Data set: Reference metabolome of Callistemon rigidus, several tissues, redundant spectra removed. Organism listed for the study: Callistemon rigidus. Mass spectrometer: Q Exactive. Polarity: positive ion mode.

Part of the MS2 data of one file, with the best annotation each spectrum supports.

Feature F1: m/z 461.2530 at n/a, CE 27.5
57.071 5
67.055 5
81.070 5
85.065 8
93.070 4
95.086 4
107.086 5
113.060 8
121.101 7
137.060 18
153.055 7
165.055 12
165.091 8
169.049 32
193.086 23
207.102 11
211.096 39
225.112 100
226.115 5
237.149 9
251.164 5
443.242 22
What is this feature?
Ion formula C26H37O7+; adduct and structure open. Estimated probability 0.99.
Annotated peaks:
443.242: C26H35O6+
251.164: C15H23O3+
237.149: C14H21O3+
225.112: C12H17O4+
211.096: C11H15O4+
207.102: C12H15O3+
193.086: C11H13O3+
169.049: C8H9O4+
165.091: C10H13O2+
165.055: C9H9O3+
153.055: C8H9O3+
137.060: C8H9O2+
121.101: C9H13+
113.060: C6H9O2+
107.086: C8H11+
95.086: C7H11+
93.070: C7H9+
85.065: C5H9O+
81.070: C6H9+
67.055: C5H7+
57.071: C4H9+

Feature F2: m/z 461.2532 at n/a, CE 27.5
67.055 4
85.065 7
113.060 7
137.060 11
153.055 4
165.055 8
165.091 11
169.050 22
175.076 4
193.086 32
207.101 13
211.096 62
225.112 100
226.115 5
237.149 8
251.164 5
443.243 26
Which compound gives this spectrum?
Ion formula C26H37O7+; adduct and structure open. Estimated probability 0.99.
Annotated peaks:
443.243: C26H35O6+
251.164: C15H23O3+
237.149: C14H21O3+
225.112: C12H17O4+
211.096: C11H15O4+
207.101: C12H15O3+
193.086: C11H13O3+
175.076: C11H11O2+
169.050: C8H9O4+
165.091: C10H13O2+
165.055: C9H9O3+
153.055: C8H9O3+
137.060: C8H9O2+
113.060: C6H9O2+
85.065: C5H9O+
67.055: C5H7+

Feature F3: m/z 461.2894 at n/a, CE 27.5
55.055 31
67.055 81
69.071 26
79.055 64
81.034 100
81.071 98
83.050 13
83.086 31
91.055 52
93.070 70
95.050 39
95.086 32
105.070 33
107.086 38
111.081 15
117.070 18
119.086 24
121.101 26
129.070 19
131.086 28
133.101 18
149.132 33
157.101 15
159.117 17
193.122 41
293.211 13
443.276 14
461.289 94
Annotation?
Ion formula C27H41O6+; adduct and structure open. Estimated probability 0.97.
Annotated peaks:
461.289: precursor
293.211: C18H29O3+
193.122: C12H17O2+
159.117: C12H15+
157.101: C12H13+
149.132: C11H17+
133.101: C10H13+
131.086: C10H11+
129.070: C10H9+
121.101: C9H13+
119.086: C9H11+
117.070: C9H9+
111.081: C7H11O+
107.086: C8H11+
105.070: C8H9+
95.086: C7H11+
95.050: C6H7O+
93.070: C7H9+
91.055: C7H7+
83.086: C6H11+
83.050: C5H7O+
81.071: C6H9+
81.034: C5H5O+
79.055: C6H7+
69.071: C5H9+
67.055: C5H7+
55.055: C4H7+

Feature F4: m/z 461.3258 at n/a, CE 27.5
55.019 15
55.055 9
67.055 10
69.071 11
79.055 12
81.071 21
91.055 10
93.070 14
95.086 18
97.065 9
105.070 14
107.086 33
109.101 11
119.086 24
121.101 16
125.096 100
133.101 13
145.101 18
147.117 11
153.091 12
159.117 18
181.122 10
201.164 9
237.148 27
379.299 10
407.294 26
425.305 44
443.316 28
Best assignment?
Ion formula C28H45O5+; adduct and structure open. Estimated probability 0.99.
Annotated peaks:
443.316: C28H43O4+
425.305: C28H41O3+
407.294: C28H39O2+
379.299: C27H39O+
237.148: C14H21O3+
201.164: C15H21+
181.122: C11H17O2+
159.117: C12H15+
153.091: C9H13O2+
147.117: C11H15+
145.101: C11H13+
133.101: C10H13+
125.096: C8H13O+
121.101: C9H13+
119.086: C9H11+
109.101: C8H13+
107.086: C8H11+
105.070: C8H9+
97.065: C6H9O+
95.086: C7H11+
93.070: C7H9+
91.055: C7H7+
81.071: C6H9+
79.055: C6H7+
69.071: C5H9+
67.055: C5H7+
55.055: C4H7+
55.019: C3H3O+

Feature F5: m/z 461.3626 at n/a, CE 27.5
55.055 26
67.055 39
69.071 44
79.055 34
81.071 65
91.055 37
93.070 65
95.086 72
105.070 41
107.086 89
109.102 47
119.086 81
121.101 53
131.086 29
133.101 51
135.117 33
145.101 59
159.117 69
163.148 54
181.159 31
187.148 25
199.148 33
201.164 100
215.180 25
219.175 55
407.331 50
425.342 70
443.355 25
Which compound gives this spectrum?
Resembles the [M+H-H2O]+ spectrum of Panaxatriol (CC1(C)CCCC(C)(C2CCC3(C)C2C(O)CC2C4(C)CCC(O)C(C)(C)C4C(O)CC23C)O1, m/z 459.3833); the precursor differs by +O -CH2. 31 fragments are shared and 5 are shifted. That gives C29H49O4+. Treat the relationship as a lead only.
Annotated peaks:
425.342: C29H45O2+
407.331: C29H43O+
219.175: C15H23O+
215.180: C16H23+
201.164: C15H21+
187.148: C14H19+
163.148: C12H19+
159.117: C12H15+
145.101: C11H13+
135.117: C10H15+
133.101: C10H13+
131.086: C10H11+
121.101: C9H13+
119.086: C9H11+
109.102: C8H13+
107.086: C8H11+
105.070: C8H9+
95.086: C7H11+
93.070: C7H9+
91.055: C7H7+
81.071: C6H9+
79.055: C6H7+
69.071: C5H9+
67.055: C5H7+

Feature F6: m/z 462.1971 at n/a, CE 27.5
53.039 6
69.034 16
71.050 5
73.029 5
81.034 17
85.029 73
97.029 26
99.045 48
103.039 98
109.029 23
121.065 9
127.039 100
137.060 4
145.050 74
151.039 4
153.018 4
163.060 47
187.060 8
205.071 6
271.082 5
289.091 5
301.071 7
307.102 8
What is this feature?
Ion C20H32NO11+, likely [M+NH4]+ of C20H28O11; structure open. Estimated probability 0.98.
Annotated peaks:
271.082: C12H15O7+
205.071: C8H13O6+
187.060: C8H11O5+
163.060: C6H11O5+
153.018: C7H5O4+
151.039: C8H7O3+
145.050: C6H9O4+
137.060: C8H9O2+
127.039: C6H7O3+
121.065: C8H9O+
109.029: C6H5O2+
103.039: C4H7O3+
99.045: C5H7O2+
97.029: C5H5O2+
85.029: C4H5O2+
81.034: C5H5O+
73.029: C3H5O2+
71.050: C4H7O+
69.034: C4H5O+
53.039: C4H5+
Possible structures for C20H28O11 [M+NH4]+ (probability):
CC(O)(CC(=O)O)CC(=O)OCC1OC(OCCc2ccc(O)cc2)C(O)C(O)C1O (in silico) 19%
none of these 81%

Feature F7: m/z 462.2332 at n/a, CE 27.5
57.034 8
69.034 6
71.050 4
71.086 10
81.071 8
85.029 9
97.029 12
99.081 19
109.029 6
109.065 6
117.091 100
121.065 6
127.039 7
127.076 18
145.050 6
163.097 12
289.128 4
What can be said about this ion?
Ion C21H36NO10+, likely [M+NH4]+ of C21H32O10; structure open. Estimated probability 0.96.
Annotated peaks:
289.128: C13H21O7+
163.097: C7H15O4+
145.050: C6H9O4+
127.076: C7H11O2+
127.039: C6H7O3+
121.065: C8H9O+
117.091: C6H13O2+
109.065: C7H9O+
109.029: C6H5O2+
99.081: C6H11O+
97.029: C5H5O2+
85.029: C4H5O2+
81.071: C6H9+
71.086: C5H11+
71.050: C4H7O+
69.034: C4H5O+
57.034: C3H5O+

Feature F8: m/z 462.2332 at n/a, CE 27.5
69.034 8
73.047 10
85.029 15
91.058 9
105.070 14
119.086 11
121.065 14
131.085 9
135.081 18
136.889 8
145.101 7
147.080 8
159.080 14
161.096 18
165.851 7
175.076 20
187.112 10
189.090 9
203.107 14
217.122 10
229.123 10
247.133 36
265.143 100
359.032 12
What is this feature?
Ion C21H36NO10+, likely [M+NH4]+ of C21H32O10; structure open. Likely class: Prenol lipids. Estimated probability 0.92.
Annotated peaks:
265.143: C15H21O4+
247.133: C15H19O3+
229.123: C15H17O2+
217.122: C14H17O2+
203.107: C13H15O2+
189.090: C12H13O2+
187.112: C13H15O+
175.076: C11H11O2+
161.096: C11H13O+
159.080: C11H11O+
147.080: C10H11O+
145.101: C11H13+
135.081: C9H11O+
131.085: C10H11+
121.065: C8H9O+
119.086: C9H11+
105.070: C8H9+
85.029: C4H5O2+
69.034: C4H5O+
Possible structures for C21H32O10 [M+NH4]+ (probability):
dihydrophaseic acid 4-O-glucoside, CC(C=CC1(O)C2(C)COC1(C)CC(OC1OC(CO)C(O)C(O)C1O)C2)=CC(=O)O 26%
CC1C2(OC3OC(CO)C(O)C(O)C3O)CC34CC(=O)OC3(CC(O)C4C)C1(C)CO2 5%
none of these 69%
